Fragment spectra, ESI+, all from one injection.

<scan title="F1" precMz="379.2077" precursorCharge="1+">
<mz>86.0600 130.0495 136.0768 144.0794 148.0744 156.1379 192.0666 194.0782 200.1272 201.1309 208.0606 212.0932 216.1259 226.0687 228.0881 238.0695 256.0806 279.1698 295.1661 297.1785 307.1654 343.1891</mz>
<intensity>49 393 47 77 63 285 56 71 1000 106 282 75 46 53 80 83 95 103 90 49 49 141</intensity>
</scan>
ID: Ion C16H31N2O8+, likely [M+H]+ of C16H30N2O8; structure open. Class: Carboxylic acids and derivatives. Retention 1.5 min.

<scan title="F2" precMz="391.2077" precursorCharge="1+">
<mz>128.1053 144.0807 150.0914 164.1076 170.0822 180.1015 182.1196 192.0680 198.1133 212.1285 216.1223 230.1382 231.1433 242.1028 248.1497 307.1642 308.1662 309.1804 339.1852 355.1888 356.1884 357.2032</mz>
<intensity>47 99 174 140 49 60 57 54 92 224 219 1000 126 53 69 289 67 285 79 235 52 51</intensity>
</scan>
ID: Ion C17H31N2O8+, likely [M+H]+ of C17H30N2O8; structure open. Class: Carboxylic acids and derivatives. Retention 1.5 min.
Candidates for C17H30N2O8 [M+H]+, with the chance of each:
CC(C)CC(NCC(=O)C(O)C(O)C(O)CO)C(=O)N1CCCC1C(=O)O (in silico), p=0.17
CCC(C)C(NCC(=O)C(O)C(O)C(O)CO)C(=O)N1CCCC1C(=O)O (in silico), p=0.03
none of these, p=0.80

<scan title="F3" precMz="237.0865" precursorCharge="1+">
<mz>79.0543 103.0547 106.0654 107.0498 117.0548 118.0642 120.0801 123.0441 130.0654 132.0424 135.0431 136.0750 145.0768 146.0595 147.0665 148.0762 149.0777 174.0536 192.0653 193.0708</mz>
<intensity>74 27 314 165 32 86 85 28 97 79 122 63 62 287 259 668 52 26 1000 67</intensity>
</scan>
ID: Ion C11H13N2O4+, likely [M+H]+ of C11H12N2O4; structure open. Retention 1.6 min.

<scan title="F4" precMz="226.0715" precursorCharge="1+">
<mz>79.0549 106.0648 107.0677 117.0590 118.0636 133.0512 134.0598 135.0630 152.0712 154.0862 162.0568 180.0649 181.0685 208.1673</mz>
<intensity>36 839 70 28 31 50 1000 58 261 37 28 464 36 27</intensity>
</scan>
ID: Ion C10H12NO5+, likely [M+H]+ of C10H11NO5; structure open. Retention 1.7 min.

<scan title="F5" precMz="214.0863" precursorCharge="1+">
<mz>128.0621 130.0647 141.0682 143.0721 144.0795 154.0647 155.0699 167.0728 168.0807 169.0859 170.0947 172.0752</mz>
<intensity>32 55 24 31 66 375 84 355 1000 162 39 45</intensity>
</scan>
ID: Ion C13H12NO2+, likely [M+H]+ of C13H11NO2; structure open. Retention 1.8 min.
Candidates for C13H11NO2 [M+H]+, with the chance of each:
5-(1H-indol-3-yl)penta-2,4-dienoic acid, O=C(O)C=CC=Cc1c[nH]c2ccccc12, p=0.05
2-(3H-pyrrolo[1,2-a]indol-3-yl)acetic acid, O=C(O)CC1C=Cn2c1cc1ccccc12, p=0.05
none of these, p=0.90

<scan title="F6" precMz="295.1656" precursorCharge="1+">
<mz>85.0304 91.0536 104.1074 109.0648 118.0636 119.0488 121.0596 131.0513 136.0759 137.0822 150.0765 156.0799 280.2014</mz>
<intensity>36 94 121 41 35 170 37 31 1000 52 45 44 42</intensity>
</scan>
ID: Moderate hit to H-Tyr-Leu-OH, CC(C)CC(NC(=O)C(N)Cc1ccc(O)cc1)C(=O)O; C15H22N2O4 as [M+H]+. The formula is firmer than the structure. The isomer H-Tyr-Ile-OH (CCC(C)C(NC(=O)C(N)Cc1ccc(O)cc1)C(=O)O) fits about as well. (Organic acids and derivatives > Carboxylic acids and derivatives). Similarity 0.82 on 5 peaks. Retention 2.1 min.

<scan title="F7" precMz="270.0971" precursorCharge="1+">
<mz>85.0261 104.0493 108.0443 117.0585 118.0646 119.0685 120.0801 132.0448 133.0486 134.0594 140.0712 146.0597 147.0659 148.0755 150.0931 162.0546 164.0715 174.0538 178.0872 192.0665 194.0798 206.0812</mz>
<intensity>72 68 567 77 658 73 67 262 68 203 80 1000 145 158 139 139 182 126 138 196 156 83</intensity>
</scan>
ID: The ion is C12H16NO6+. Retention 2.2 min.

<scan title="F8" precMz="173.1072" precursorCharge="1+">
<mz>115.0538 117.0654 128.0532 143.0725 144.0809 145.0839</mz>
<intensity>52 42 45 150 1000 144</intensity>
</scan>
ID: The ion is C11H13N2+. Class: Indoles and derivatives. Retention 2.3 min.

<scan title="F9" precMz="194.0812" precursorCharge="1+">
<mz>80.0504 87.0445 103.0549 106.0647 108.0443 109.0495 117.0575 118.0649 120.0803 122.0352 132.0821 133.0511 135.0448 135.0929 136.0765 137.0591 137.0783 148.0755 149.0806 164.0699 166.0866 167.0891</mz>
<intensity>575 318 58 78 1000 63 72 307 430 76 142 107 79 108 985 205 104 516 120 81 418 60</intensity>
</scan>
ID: The ion is C10H12NO3+. Retention 2.4 min.

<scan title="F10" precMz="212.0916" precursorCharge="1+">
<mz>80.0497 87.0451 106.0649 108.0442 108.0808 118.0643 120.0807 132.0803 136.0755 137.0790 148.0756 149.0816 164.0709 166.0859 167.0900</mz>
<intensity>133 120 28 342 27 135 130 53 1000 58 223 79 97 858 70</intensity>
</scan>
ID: Ion C10H14NO4+, likely [M+H]+ of C10H13NO4; structure open. Retention 2.4 min.
Candidates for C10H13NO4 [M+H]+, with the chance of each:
4-[2-formyl-5-(hydroxymethyl)pyrrol-1-yl]butanoic acid, O=Cc1ccc(CO)n1CCCC(=O)O, p=0.33
2-[2-formyl-5-(hydroxymethyl)pyrrol-1-yl]butanoic acid, CCC(C(=O)O)n1c(C=O)ccc1CO, p=0.04
none of these, p=0.63

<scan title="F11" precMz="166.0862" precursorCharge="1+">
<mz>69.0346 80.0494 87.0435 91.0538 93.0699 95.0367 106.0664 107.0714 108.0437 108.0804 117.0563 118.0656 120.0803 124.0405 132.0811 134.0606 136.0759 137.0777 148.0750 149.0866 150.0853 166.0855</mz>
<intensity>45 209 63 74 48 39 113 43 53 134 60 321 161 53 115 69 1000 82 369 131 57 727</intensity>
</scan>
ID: The ion is C9H12NO2+. Possibly an in-source product of F9. Retention 2.4 min.

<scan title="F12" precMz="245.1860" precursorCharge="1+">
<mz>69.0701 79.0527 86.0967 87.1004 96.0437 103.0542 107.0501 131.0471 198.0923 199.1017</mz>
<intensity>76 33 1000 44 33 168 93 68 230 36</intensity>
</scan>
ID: Ion C12H25N2O3+, likely [M+H]+ of C12H24N2O3; structure open. Class: Carboxylic acids and derivatives. Retention 2.6 min.
Candidates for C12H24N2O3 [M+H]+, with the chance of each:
Leucylleucine, CC(C)CC(N)C(=O)NC(CC(C)C)C(=O)O, p=0.27
H-Leu-Ile-OH, CCC(C)C(NC(=O)C(N)CC(C)C)C(=O)O, p=0.06
none of these, p=0.67

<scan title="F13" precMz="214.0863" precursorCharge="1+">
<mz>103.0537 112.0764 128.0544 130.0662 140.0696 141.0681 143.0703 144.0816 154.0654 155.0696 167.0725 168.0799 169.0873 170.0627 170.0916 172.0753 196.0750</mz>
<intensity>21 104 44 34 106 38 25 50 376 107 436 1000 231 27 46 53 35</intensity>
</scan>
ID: Ion C13H12NO2+, likely [M+H]+ of C13H11NO2; structure open. Retention 2.6 min.

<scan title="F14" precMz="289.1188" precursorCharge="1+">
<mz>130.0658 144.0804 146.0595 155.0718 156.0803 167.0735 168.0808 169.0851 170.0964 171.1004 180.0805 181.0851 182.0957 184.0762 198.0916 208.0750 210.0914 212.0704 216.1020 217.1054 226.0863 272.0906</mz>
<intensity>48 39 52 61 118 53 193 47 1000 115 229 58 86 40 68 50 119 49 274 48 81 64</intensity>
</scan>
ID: Ion C15H17N2O4+, likely [M+H]+ of C15H16N2O4; structure open. Retention 2.6 min.
Candidates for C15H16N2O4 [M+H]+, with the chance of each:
O=C(O)CCC1NC(C(=O)O)Cc2c1[nH]c1ccccc21, p=0.49
O=C(O)CCC1(C(=O)O)NCCc2c1[nH]c1ccccc21, p=0.09
none of these, p=0.42

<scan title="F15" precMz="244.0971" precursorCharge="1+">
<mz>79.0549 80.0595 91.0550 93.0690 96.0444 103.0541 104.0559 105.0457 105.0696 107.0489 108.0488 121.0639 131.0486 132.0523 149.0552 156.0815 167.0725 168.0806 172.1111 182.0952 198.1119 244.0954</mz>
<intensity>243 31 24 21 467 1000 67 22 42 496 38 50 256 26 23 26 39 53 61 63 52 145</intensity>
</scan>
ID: Ion C14H14NO3+, likely [M+H]+ of C14H13NO3; structure open. Retention 2.7 min.
Candidates, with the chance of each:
3-phenyl-2-pyridin-2-yloxypropanoic acid, O=C(O)C(Cc1ccccc1)Oc1ccccn1 as [M+H]+, p=0.15
2-(2-formylpyrrol-1-yl)-3-phenylpropanoic acid, O=Cc1cccn1C(Cc1ccccc1)C(=O)O as [M+H]+, p=0.06
2-(3-hydroxypyridin-1-ium-1-yl)-3-phenylpropanoate, O=C(O)C(Cc1ccccc1)[n+]1cccc(O)c1 as [M]+, p=0.04
3-(4-oxo-1-pyridinyl)-2-phenylpropanoic acid, O=C(O)C(Cn1ccc(=O)cc1)c1ccccc1 as [M+H]+, p=0.04
none of these, p=0.71

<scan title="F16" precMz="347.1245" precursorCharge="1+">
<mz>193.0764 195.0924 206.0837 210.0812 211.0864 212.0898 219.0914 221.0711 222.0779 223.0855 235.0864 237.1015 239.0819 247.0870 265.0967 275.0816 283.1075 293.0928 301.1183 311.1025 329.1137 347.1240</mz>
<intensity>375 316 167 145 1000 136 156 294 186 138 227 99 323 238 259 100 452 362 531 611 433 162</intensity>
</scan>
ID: Ion C17H19N2O6+, likely [M+H]+ of C17H18N2O6; structure open. Retention 2.7 min.
Candidates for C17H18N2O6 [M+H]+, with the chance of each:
O=C(O)c1cc2c([nH]c3ccccc32)c(C(O)CC(O)C(O)CO)n1 (in silico), p=0.14
none of these, p=0.86

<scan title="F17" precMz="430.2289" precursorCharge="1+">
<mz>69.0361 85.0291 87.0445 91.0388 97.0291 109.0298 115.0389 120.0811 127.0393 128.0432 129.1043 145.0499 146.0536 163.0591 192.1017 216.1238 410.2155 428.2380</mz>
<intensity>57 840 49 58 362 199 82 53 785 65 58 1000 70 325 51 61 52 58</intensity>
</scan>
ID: Ion C17H36NO11+, likely [M+NH4]+ of C17H32O11; structure open. Class: Fatty Acyls. Retention 2.7 min.
Candidates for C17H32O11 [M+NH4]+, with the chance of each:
CCCCCOC1OC(CO)C(OC2OC(CO)C(O)C(O)C2O)C(O)C1O, p=0.06
CCCC(C)OC1OC(COC2OC(CO)C(O)C(O)C2O)C(O)C(O)C1O, p=0.04
Isopentyl gentiobioside, CC(C)CCOC1OC(COC2OC(CO)C(O)C(O)C2O)C(O)C(O)C1O, p=0.03
none of these, p=0.87

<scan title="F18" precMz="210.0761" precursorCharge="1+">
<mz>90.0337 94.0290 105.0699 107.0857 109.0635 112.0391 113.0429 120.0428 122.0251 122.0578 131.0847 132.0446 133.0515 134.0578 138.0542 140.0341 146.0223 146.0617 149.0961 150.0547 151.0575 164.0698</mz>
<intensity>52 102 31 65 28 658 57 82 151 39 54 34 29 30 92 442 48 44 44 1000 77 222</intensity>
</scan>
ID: Ion C10H12NO4+, likely [M+H]+ of C10H11NO4; structure open. Retention 2.8 min.

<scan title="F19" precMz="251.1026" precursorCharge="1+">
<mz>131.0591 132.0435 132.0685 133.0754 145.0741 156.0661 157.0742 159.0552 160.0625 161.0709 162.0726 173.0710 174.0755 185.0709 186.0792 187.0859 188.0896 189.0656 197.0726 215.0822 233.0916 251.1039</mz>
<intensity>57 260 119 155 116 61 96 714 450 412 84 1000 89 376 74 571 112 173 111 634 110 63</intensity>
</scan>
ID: Ion C12H15N2O4+, likely [M+H]+ of C12H14N2O4; structure open. Retention 2.9 min.
Candidates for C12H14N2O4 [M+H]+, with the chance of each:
2-(furan-2-yl)-5-(2S,3S,4-trihydroxybutyl)pyrazine, OCC(O)C(O)Cc1cnc(-c2ccco2)cn1, p=0.18
2-(furan-2-yl)-6-(2S,3S,4-trihydroxybutyl)pyrazine, OCC(O)C(O)Cc1cncc(-c2ccco2)n1, p=0.12
OCC(O)C(O)C(O)c1cnc2ccccc2n1, p=0.05
none of these, p=0.65

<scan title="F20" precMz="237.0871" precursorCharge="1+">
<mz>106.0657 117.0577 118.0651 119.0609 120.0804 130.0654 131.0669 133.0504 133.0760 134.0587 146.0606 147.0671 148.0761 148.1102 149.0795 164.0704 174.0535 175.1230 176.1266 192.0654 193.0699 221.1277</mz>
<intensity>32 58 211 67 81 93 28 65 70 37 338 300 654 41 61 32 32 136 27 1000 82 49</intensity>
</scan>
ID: Ion C11H13N2O4+, likely [M+H]+ of C11H12N2O4; structure open. Retention 2.9 min.

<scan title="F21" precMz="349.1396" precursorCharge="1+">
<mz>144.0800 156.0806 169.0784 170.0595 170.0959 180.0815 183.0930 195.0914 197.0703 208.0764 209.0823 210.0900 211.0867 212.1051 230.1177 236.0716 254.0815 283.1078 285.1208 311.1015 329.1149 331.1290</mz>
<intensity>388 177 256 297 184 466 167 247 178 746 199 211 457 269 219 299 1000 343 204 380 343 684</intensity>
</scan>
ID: Ion C17H21N2O6+, likely [M+H]+ of C17H20N2O6; structure open. Retention 2.9 min.

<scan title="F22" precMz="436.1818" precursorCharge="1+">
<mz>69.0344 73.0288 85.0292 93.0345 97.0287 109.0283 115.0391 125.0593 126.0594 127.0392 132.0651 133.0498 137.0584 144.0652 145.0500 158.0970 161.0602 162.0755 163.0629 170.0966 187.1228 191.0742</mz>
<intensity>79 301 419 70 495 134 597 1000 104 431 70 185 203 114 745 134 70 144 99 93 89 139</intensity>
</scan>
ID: Ion C18H30NO11+, likely [M+NH4]+ of C18H26O11; structure open. Retention 2.9 min.

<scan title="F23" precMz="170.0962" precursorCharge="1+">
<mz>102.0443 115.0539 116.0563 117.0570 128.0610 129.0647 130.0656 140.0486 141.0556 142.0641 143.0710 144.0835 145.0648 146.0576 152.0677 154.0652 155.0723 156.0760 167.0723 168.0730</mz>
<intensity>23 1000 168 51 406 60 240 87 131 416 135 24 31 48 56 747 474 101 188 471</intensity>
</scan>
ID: The ion is C12H12N+. Retention 3.0 min.

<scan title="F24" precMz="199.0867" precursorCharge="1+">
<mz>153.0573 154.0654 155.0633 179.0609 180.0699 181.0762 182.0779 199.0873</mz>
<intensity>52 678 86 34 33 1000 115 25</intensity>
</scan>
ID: Ion C12H11N2O+, likely [M+H]+ of C12H10N2O; structure open. Retention 3.0 min.
Candidates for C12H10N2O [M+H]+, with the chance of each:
OCc1nccc2c1[nH]c1ccccc12, p=0.19
9H-pyrido[3,4-b]indol-3-ylmethanol, OCc1cc2c(cn1)[nH]c1ccccc12, p=0.12
none of these, p=0.69

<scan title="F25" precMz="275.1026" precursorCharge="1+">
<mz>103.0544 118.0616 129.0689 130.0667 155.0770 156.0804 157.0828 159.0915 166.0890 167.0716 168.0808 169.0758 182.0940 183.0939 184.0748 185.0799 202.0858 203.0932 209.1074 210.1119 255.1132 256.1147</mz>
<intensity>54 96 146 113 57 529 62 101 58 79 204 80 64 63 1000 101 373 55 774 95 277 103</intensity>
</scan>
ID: Level 4: C14H14N2O4 | [M+H]+. Retention 3.0 min.

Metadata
Source given for the study: food metagenome
Mass spectrometer: maXis
Preparation in this study: Ethanol extraction (FoodOmics protocol); C18 reversed-phase UHPLC; Bruker maXis Impact qTOF, positive polarity, MS and MS/MS.
Extract: ethanol
Material: tomato
Method: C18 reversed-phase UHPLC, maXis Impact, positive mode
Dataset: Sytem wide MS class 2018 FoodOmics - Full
